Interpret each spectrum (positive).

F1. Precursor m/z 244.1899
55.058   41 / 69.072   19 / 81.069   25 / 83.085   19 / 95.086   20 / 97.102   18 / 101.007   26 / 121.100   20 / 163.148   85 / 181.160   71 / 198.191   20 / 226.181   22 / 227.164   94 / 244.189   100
Main product ions: 227.164 C13H23O3+, 181.160 C12H21O+, 163.148 C12H19+, 81.069 C6H9+. Composition C13H26NO3+; not identified further. It comes off at 198 s.

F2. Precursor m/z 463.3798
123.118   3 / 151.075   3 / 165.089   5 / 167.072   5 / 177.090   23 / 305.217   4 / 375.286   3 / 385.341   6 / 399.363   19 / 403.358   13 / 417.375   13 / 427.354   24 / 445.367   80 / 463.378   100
C29H51O4+; most likely C29H50O4 as [M+H]+. No structure assigned. It comes off at 211 s.
Candidates for C29H50O4 [M+H]+, with the chance of each: CC1=C(C)C(=O)C2(CCC(C)(O)CCCC(C)CCCC(C)CCCC(C)C)OC2(C)C1=O: 0.12 | Alpha-Tocospiro A, CC(=O)C1(O)C(C)=C(C)C(=O)C12CCC(C)(CCCC(C)CCCC(C)CCCC(C)C)O2: 0.11 | CC1=C(CCC(C)(O)CCCC(C)CCCC(C)CCCC(C)C)C(=O)C2(C)OC2(C)C1=O: 0.11 | CC(=O)C12OC(C)(CCCC(C)CCCC(C)CCCC(C)C)CCC1(O)C(=O)C(C)=C2C: 0.05 | CC1=C2CCC(C)(CCCC(C)CCCC(C)CCCC(C)C)OC23OC3(C)C(C)(O)C1=O: 0.03 | something else: 0.58

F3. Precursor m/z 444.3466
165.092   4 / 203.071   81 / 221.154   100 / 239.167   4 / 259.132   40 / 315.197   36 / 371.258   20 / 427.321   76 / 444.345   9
Assigned ions: 427.321 C28H43O3+, 221.154 C14H21O2+, 203.071 C12H11O3+. Composition C28H46NO3+; not identified further. It comes off at 232 s.

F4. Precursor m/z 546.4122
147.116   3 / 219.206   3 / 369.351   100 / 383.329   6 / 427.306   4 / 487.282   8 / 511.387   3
No annotation. It comes off at 233 s.

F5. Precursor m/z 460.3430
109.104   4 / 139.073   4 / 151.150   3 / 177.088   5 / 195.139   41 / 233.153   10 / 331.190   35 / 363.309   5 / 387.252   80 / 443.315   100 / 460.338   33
Fragment formulas: 443.315 C28H43O4+, 387.252 C24H35O4+. Composition C28H46NO4+; not identified further. It comes off at 234 s.

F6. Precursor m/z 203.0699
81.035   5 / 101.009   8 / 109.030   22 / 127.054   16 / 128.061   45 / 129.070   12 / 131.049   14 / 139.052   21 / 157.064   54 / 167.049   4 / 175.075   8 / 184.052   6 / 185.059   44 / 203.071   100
Composition C12H11O3+; not identified further. It comes off at 236 s.

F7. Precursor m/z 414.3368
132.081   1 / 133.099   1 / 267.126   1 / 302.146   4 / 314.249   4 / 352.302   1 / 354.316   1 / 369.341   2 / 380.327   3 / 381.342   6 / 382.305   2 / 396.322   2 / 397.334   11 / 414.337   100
Peaks explained: 352.302 C25H38N+, 314.249 C21H32NO+, 132.081 C9H10N+. Composition C27H44NO2+; not identified further. It comes off at 239 s.
Candidates for C27H43NO2 [M+H]+, with the chance of each: Ebeiedinone, CC1CCC2C(C)C3CCC4C(CC5C4CC(=O)C4CC(O)CCC45C)C3CN2C1: 0.15 | CC(C)CCCC(C)C1CCC2C3CC(=O)OC(C)(CCC=CC#N)C3CCC12C: 0.07 | Etioline, CC1CCC(C(C)C2C(O)CC3C4CC=C5CC(O)CCC5(C)C4CCC32C)=NC1: 0.07 | something else: 0.71

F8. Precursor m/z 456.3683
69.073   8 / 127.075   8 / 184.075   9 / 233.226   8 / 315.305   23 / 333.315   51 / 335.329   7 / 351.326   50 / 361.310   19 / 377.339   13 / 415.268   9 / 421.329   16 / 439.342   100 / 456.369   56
C26H50NO5+; most likely C26H46O5 as [M+NH4]+. No structure assigned. It comes off at 242 s.
Candidates for C26H46O5 [M+NH4]+, with the chance of each: CCCCCCCCCCCCCCCCCC=C1CC(CO)(COC(C)=O)OC1=O: 0.46 | something else: 0.54

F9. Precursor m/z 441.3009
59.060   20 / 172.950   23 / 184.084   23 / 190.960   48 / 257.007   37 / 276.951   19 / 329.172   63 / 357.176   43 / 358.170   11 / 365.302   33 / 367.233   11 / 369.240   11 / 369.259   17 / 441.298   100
No annotation. It comes off at 255 s.

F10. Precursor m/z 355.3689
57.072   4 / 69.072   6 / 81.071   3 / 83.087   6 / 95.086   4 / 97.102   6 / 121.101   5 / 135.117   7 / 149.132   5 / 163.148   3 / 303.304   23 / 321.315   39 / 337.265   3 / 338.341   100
Fragments: 338.341 C22H44NO+, 149.132 C11H17+, 135.117 C10H15+, 121.101 C9H13+, 97.102 C7H13+, 83.087 C6H11+. Ion formula probably C22H47N2O+. It comes off at 273 s.

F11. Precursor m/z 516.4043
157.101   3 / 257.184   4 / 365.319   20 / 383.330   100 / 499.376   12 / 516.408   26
Fragments: 383.330 C27H43O+, 365.319 C27H41+. Composition C32H54NO4+; not identified further. Class: Steroids and steroid derivatives. It comes off at 281 s.

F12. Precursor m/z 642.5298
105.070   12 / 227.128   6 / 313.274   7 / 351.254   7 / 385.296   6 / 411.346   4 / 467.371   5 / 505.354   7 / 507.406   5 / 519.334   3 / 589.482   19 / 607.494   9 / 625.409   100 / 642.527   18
Unknown. It comes off at 299 s.

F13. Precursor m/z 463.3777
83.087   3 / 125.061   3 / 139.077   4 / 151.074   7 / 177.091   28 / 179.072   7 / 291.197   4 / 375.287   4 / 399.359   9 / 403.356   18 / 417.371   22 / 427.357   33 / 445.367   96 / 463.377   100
Main product ions: 445.367 C29H49O3+, 427.357 C29H47O2+, 417.371 C28H49O2+, 177.091 C11H13O2+. Composition C29H51O4+; not identified further. It comes off at 304 s.

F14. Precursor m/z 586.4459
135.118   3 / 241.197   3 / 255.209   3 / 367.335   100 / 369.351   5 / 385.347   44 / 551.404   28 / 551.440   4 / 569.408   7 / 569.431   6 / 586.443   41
C36H60NO5+; most likely C36H56O5 as [M+NH4]+. No structure assigned. Class: Steroids and steroid derivatives. It comes off at 311 s.

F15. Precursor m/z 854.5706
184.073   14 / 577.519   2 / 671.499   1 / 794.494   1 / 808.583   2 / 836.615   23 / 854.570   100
[M+H]+ of PC 42:10, C50H80NO8P (rule-based lipid annotation). It comes off at 346 s.

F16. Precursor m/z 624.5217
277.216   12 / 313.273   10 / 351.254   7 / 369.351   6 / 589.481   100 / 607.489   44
C37H70NO6+; most likely C37H66O6 as [M+NH4]+. No structure assigned. Class: Glycerolipids. It comes off at 363 s.

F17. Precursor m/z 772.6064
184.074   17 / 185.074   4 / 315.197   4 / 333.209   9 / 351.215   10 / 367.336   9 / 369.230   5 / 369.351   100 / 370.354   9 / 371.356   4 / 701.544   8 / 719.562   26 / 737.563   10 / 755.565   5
No annotation. It comes off at 368 s.

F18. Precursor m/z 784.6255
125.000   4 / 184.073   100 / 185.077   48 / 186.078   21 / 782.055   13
Composition C45H87NO7P+; not identified further. Class: Glycerophospholipids. It comes off at 376 s.

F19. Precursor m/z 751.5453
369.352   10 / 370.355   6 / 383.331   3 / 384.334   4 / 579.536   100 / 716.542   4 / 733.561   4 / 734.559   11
Peaks explained: 579.536 C37H71O4+, 369.352 C27H45+. Ion formula probably C40H80O10P+. It comes off at 384 s.

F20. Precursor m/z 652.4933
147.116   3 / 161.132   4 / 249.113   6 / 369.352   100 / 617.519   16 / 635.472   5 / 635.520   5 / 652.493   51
C41H66NO5+; most likely C41H62O5 as [M+NH4]+. No structure assigned. Class: Steroids and steroid derivatives. It comes off at 388 s.

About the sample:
Organism: Rattus norvegicus
Study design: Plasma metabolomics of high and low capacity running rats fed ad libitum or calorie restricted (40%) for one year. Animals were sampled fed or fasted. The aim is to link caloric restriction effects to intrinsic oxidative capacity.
This injection: feeding state: Fast; time: 52 weeks of diet; genotype: low capacity runner; material: plasma; treatment: ad libitum feeding; method: reversed phase LC-QTOF
Project: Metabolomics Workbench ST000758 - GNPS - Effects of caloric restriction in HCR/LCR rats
